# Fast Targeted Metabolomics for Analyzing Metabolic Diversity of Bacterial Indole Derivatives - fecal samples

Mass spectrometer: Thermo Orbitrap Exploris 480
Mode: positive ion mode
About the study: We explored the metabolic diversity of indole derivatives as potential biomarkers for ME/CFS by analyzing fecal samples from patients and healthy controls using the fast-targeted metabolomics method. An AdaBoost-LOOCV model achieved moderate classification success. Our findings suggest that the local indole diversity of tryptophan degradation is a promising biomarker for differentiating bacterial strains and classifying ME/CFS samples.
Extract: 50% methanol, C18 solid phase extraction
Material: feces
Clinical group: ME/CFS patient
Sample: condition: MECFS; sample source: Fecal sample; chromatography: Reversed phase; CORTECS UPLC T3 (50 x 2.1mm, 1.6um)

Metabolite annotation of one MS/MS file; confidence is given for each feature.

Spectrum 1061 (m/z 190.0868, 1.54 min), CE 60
VS, 60-100% at m/z 130.0657 [C9H8N+].
S, 25-60% at m/z 55.0544 [C4H7+] 190.0873 [C11H12NO2+ (precursor)] 55.0180 [C3H3O+] 144.0814 [C10H10N+] 162.0918 [C10H12NO+] 72.0811 86.0605 [C4H8NO+] 91.0546 [C7H7+].
M, 5-25% at m/z 58.0654 [C3H8N+] 147.0685 [C9H9NO+•] 162.0559 [C9H8NO2+] 117.0704 [C9H9+] 57.0337 [C3H5O+] 82.0652 [C5H8N+] 106.0736 70.0655 [C4H8N+] 134.0971 [C9H12N+] 120.0894 154.0001 105.0706 [C8H9+] 67.0545 [C5H7+] 132.0814 [C9H10N+] 134.1047 172.0405 43.0179 [C2H3O+].
What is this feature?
Composition C11H12NO2+; not identified further.

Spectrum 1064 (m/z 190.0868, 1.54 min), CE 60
VS, 60-100% at m/z 130.0657 [C9H8N+].
S, 25-60% at m/z 144.0812 [C10H10N+] 190.0871 [C11H12NO2+ (precursor)] 55.0544 [C4H7+] 162.0919 [C10H12NO+] 91.0546 [C7H7+] 58.0654 [C3H8N+] 86.0604 [C4H8NO+] 105.0703 [C8H9+] 162.0562 [C9H8NO2+] 148.0763 [C9H10NO+] 55.0180 [C3H3O+].
M, 5-25% at m/z 153.8885 57.0337 [C3H5O+] 147.0686 [C9H9NO+•] 117.0706 [C9H9+] 172.0977 119.0860 [C9H11+] 106.0736 86.0965 89.0799 134.0971 [C9H12N+] 134.0608 [C8H8NO+] 98.0932 101.0604 [C5H9O2+] 84.0811 98.0971 55.9251 144.0892.
Which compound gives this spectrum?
C11H12NO2+; most likely C11H11NO2 as [M+H]+. No structure assigned.

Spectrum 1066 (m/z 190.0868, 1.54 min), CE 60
VS, 60-100% at m/z 130.0655 [C9H8N+] 190.0871 [C11H12NO2+ (precursor)] 144.0814 [C10H10N+].
S, 25-60% at m/z 55.0545 [C4H7+] 162.0555 [C9H8NO2+] 91.0545 [C7H7+] 56.0497 [C3H6N+] 58.0654 [C3H8N+] 162.0916 [C10H12NO+] 92.0579 72.0811 55.0180 [C3H3O+] 105.0701 [C8H9+] 44.0497 [C2H6N+].
M, 5-25% at m/z 86.0603 [C4H8NO+] 172.0978 120.0892 118.0654 [C8H8N+] 84.0811 144.0886 153.9928 146.0972 [C10H12N+] 59.0495 [C3H7O+] 92.0873 101.0600 [C5H9O2+] 45.9700 175.8067.
Which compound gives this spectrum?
C11H12NO2+; most likely C11H11NO2 as [M+H]+. No structure assigned.

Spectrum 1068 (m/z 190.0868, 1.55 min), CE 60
VS, 60-100% at m/z 130.0657 [C9H8N+] 55.0544 [C4H7+] 56.0497 [C3H6N+] 91.0546 [C7H7+] 144.0813 [C10H10N+].
S, 25-60% at m/z 162.0557 [C9H8NO2+] 105.0702 [C8H9+] 190.0868 [C11H12NO2+ (precursor)] 58.0653 [C3H8N+] 148.0767 [C9H10NO+] 86.0605 [C4H8NO+] 43.0181 [C2H3O+] 147.0686 [C9H9NO+•] 72.0811 134.0611 [C8H8NO+] 162.0918 [C10H12NO+] 118.0658 [C8H8N+] 134.0966 [C9H12N+] 120.0812 [C8H10N+] 70.0654 [C4H8N+] 148.0839 67.0547 [C5H7+] 153.9180 101.0601 [C5H9O2+] 106.0653 [C7H8N+] 153.9781 153.9860 120.0894.
M, 5-25% at m/z 172.0985 114.9788.
Identity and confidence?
Composition C11H12NO2+; not identified further.

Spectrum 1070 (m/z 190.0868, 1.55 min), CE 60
VS, 60-100% at m/z 144.0815 [C10H10N+] 55.0545 [C4H7+] 130.0658 [C9H8N+] 190.0871 [C11H12NO2+ (precursor)] 91.0546 [C7H7+] 162.0556 [C9H8NO2+].
S, 25-60% at m/z 56.0498 [C3H6N+] 162.0920 [C10H12NO+] 58.0654 [C3H8N+] 57.0339 [C3H5O+] 148.0762 [C9H10NO+] 105.0703 [C8H9+] 86.0604 [C4H8NO+] 134.0973 [C9H12N+] 117.0698 [C9H9+] 55.0180 [C3H3O+] 147.0688 [C9H9NO+•] 72.0810 162.1136 118.0655 [C8H8N+] 71.0431 112.0762 68.0499 [C4H6N+] 134.1049 110.0604 [C6H8NO+] 153.9572 84.0449 [C4H6NO+] 115.0551 [C9H7+] 148.9654 106.0732 94.0158.
What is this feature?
Composition C11H12NO2+; not identified further.

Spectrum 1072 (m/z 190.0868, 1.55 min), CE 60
VS, 60-100% at m/z 130.0658 [C9H8N+] 190.0872 [C11H12NO2+ (precursor)] 55.0545 [C4H7+] 105.0704 [C8H9+] 86.0604 [C4H8NO+] 147.0683 [C9H9NO+•] 57.0337 [C3H5O+] 144.0815 [C10H10N+].
S, 25-60% at m/z 106.0736 55.0179 [C3H3O+] 162.0923 [C10H12NO+] 120.0812 [C8H10N+] 134.0970 [C9H12N+] 72.0810 56.0496 [C3H6N+] 106.0654 [C7H8N+] 112.0765 160.0768 [C10H10NO+] 70.0654 [C4H8N+] 101.0601 [C5H9O2+] 120.0895 58.0653 [C3H8N+] 154.0090 148.0843 134.1055 86.0967 153.8531 91.0547 [C7H7+] 119.0735 [C8H9N+•] 133.0891 [C9H11N+•] 117.0701 [C9H9+] 84.0815 153.1464 52.9861.
Annotation?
Composition C11H12NO2+; not identified further.

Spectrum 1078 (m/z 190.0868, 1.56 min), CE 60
VS, 60-100% at m/z 55.0545 [C4H7+] 190.0870 [C11H12NO2+ (precursor)] 105.0702 [C8H9+] 58.0654 [C3H8N+] 56.0497 [C3H6N+] 91.0546 [C7H7+] 144.0811 [C10H10N+] 86.0604 [C4H8NO+] 162.0924 [C10H12NO+] 134.0970 [C9H12N+].
S, 25-60% at m/z 72.0810 162.0559 [C9H8NO2+] 146.0613 [C9H8NO+] 70.0655 [C4H8N+] 120.0895 57.0336 [C3H5O+] 153.9788 148.0757 [C9H10NO+] 118.0652 [C8H8N+] 154.0186 92.0580 114.0919 55.0180 [C3H3O+] 134.0605 [C8H8NO+] 130.0658 [C9H8N+] 94.0653 [C6H8N+] 141.0829.
Annotation?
Composition C11H12NO2+; not identified further.

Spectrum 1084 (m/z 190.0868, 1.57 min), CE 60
VS, 60-100% at m/z 190.0871 [C11H12NO2+ (precursor)] 55.0545 [C4H7+] 86.0604 [C4H8NO+] 105.0703 [C8H9+] 144.0816 [C10H10N+].
S, 25-60% at m/z 162.0556 [C9H8NO2+] 56.0497 [C3H6N+] 130.0656 [C9H8N+] 58.0654 [C3H8N+] 118.0656 [C8H8N+] 106.0736 70.0653 [C4H8N+] 148.0763 [C9H10NO+] 147.0684 [C9H9NO+•] 119.0860 [C9H11+] 162.0921 [C10H12NO+] 81.0337 [C5H5O+] 100.0762 126.0921 144.0888 82.0655 [C5H8N+] 162.1283 84.0810 67.0548 [C5H7+] 120.0813 [C8H10N+] 57.0337 [C3H5O+] 158.0743 101.9374 117.0706 [C9H9+] 120.0895 49.0557 81.0702 [C6H9+] 146.0609 [C9H8NO+].
M, 5-25% at m/z 150.8628.
Annotation?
Composition C11H12NO2+; not identified further.

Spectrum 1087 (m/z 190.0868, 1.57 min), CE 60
VS, 60-100% at m/z 55.0545 [C4H7+] 91.0546 [C7H7+] 130.0657 [C9H8N+] 162.0558 [C9H8NO2+] 106.0737 58.0654 [C3H8N+] 86.0604 [C4H8NO+] 105.0703 [C8H9+] 162.0922 [C10H12NO+] 190.0875 [C11H12NO2+ (precursor)].
S, 25-60% at m/z 134.1052 43.0180 [C2H3O+] 147.0686 [C9H9NO+•] 144.0815 [C10H10N+] 56.0498 [C3H6N+] 148.0767 [C9H10NO+] 119.0859 [C9H11+] 67.0546 [C5H7+] 69.0339 [C4H5O+] 148.0838 59.0495 [C3H7O+] 120.0813 [C8H10N+] 153.9763 145.0651 [C10H9O+] 116.0499 [C8H6N+] 57.0338 [C3H5O+] 153.9191 92.0577 118.0655 [C8H8N+] 153.9292 153.8630 126.1179 172.0764 [C11H10NO+] 53.9470 153.8805.
Identity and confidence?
C11H12NO2+; most likely C11H11NO2 as [M+H]+. No structure assigned.

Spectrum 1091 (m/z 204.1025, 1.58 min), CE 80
VS, 60-100% at m/z 91.0545 [C7H7+] 84.0447 [C4H6NO+] 79.0546 [C6H7+].
S, 25-60% at m/z 105.0704 [C8H9+] 55.0545 [C4H7+] 106.0737 92.0579 144.0815 [C10H10N+] 80.0579 94.0657 [C6H8N+] 67.0545 [C5H7+] 108.0530 68.0578 77.0391 [C6H5+] 82.0655 [C5H8N+] 143.0736 [C10H9N+•] 70.0655 [C4H8N+] 81.0702 [C6H9+].
M, 5-25% at m/z 69.0338 [C4H5O+] 93.0704 [C7H9+] 107.0497 [C7H7O+] 81.0339 [C5H5O+] 68.0499 [C4H6N+] 96.0447 [C5H6NO+] 98.0605 [C5H8NO+] 115.0548 [C9H7+] 55.0182 [C3H3O+] 118.0658 [C8H8N+] 153.9120 129.0660 56.0498 [C3H6N+] 57.0338 [C3H5O+] 132.0812 [C9H10N+] 148.1127 [C10H14N+] 72.0447 [C3H6NO+] 104.0503 [C7H6N+].
Annotation?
Composition C12H14NO2+; not identified further.

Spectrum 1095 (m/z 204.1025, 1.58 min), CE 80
VS, 60-100% at m/z 79.0545 [C6H7+] 91.0545 [C7H7+] 92.0579 67.0545 [C5H7+] 55.0544 [C4H7+].
S, 25-60% at m/z 80.0579 108.0529 84.0447 [C4H6NO+] 105.0703 [C8H9+] 107.0496 [C7H7O+] 95.0496 [C6H7O+] 144.0817 [C10H10N+] 68.0580 106.0737 129.0659 55.0181 [C3H3O+] 105.0453 96.0529 103.0545 [C8H7+] 130.0658 [C9H8N+] 81.0703 [C6H9+].
M, 5-25% at m/z 77.0389 [C6H5+] 53.0388 [C4H5+] 82.0736 117.0704 [C9H9+] 106.0487 56.0497 [C3H6N+] 56.0578 78.0423 129.0711 [C10H9+] 95.0860 [C7H11+] 116.0580 84.0812 [C5H10N+] 96.0446 [C5H6NO+] 93.0704 [C7H9+] 130.0739.
Annotation?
Composition C12H14NO2+; not identified further.

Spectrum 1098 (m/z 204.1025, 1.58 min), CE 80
VS, 60-100% at m/z 91.0545 [C7H7+] 79.0545 [C6H7+] 92.0579 80.0579.
S, 25-60% at m/z 107.0495 [C7H7O+] 55.0544 [C4H7+] 67.0544 [C5H7+] 95.0494 [C6H7O+] 108.0529 84.0447 [C4H6NO+] 106.0737 105.0703 [C8H9+] 55.0181 [C3H3O+] 68.0579 129.0660 103.0547 [C8H7+] 80.0498 [C5H6N+] 77.0390 [C6H5+].
M, 5-25% at m/z 144.0813 [C10H10N+] 105.0453 106.0485 96.0529 130.0738 81.0703 [C6H9+] 115.0547 [C9H7+] 93.0703 [C7H9+] 118.0658 [C8H8N+] 118.0737 78.0424 96.0449 [C5H6NO+] 95.0858 [C7H11+] 65.0387 [C5H5+] 57.0337 [C3H5O+] 56.0498 [C3H6N+] 164.0905 82.0735.
Which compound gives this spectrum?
Composition C12H14NO2+; not identified further.
